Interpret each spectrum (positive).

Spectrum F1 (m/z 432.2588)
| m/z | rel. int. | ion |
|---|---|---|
| 81.070 | 14 | C6H9+ |
| 95.086 | 25 | C7H11+ |
| 97.065 | 80 | C6H9O+ |
| 99.044 | 43 | C5H7O2+ |
| 99.080 | 12 | C6H11O+ |
| 101.060 | 36 | C5H9O2+ |
| 107.086 | 14 | C8H11+ |
| 109.065 | 25 | C7H9O+ |
| 109.101 | 17 | C8H13+ |
| 111.044 | 12 | C6H7O2+ |
| 111.080 | 27 | C7H11O+ |
| 113.060 | 100 | C6H9O2+ |
| 115.075 | 25 | C6H11O2+ |
| 121.101 | 12 |  |
| 123.080 | 31 |  |
| 127.075 | 12 | C7H11O2+ |
| 137.096 | 13 |  |
| 169.086 | 15 | C9H13O3+ |
Assignment: Likely formula C21H34O8 ([M+NH4]+, ion C21H38NO8+). tR 8.5 min.

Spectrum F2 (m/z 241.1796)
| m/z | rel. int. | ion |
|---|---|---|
| 81.070 | 19 | C6H9+ |
| 85.065 | 19 | C5H9O+ |
| 93.070 | 25 | C7H9+ |
| 95.085 | 60 | C7H11+ |
| 107.085 | 36 | C8H11+ |
| 109.101 | 26 | C8H13+ |
| 111.080 | 31 | C7H11O+ |
| 121.101 | 40 |  |
| 135.117 | 20 | C10H15+ |
| 147.117 | 35 | C11H15+ (C3H10O3 lost) |
| 161.132 | 23 | C12H17+ (C2H8O3 lost) |
| 163.112 | 16 | C11H15O+ (C3H10O2 lost) |
| 163.148 | 62 | C12H19+ (C2H6O3 lost) |
| 165.127 | 18 | C11H17O+ (C3H8O2 lost) |
| 177.164 | 82 | C13H21+ (CH2O2 + H2O lost) |
| 187.148 | 30 | C14H19+ (3 H2O lost) |
| 205.159 | 75 | C14H21O+ (2 H2O lost) |
| 223.169 | 100 | C14H23O2+ (H2O lost) |
Assignment: Likely formula C14H24O3 ([M+H]+, ion C14H25O3+). tR 8.5 min.

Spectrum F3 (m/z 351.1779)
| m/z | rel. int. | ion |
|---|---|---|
| 81.070 | 8 | C6H9+ |
| 95.085 | 13 | C7H11+ |
| 107.085 | 12 | C8H11+ |
| 109.065 | 11 | C7H9O+ |
| 109.101 | 13 | C8H13+ |
| 113.060 | 8 | C6H9O2+ |
| 119.085 | 9 | C9H11+ |
| 121.101 | 10 |  |
| 123.042 | 69 | C5H8NaO2+ |
| 123.080 | 28 |  |
| 133.101 | 8 |  |
| 137.058 | 12 | C6H10NaO2+ |
| 137.096 | 8 |  |
| 165.052 | 9 | C7H10NaO3+ |
| 237.110 | 39 | C11H18NaO4+ |
| 287.117 | 11 |  |
| 333.205 | 15 |  |
| 351.177 | 100 | C17H28NaO6+ (precursor) |
Assignment: Ion formula C17H28NaO6+; adduct and structure open. This ion alone may not settle the call. tR 8.6 min.

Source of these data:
Source given for the study: environmental samples
Acquired on: Q Exactive
Run details: material: dissolved organic matter from seawater (PPL extract); extract: solid phase extraction (PPL), methanol; method: C18 reverse phase, Q Exactive, positive ESI
Study: Lab ETNP 2017 and 2018
Repository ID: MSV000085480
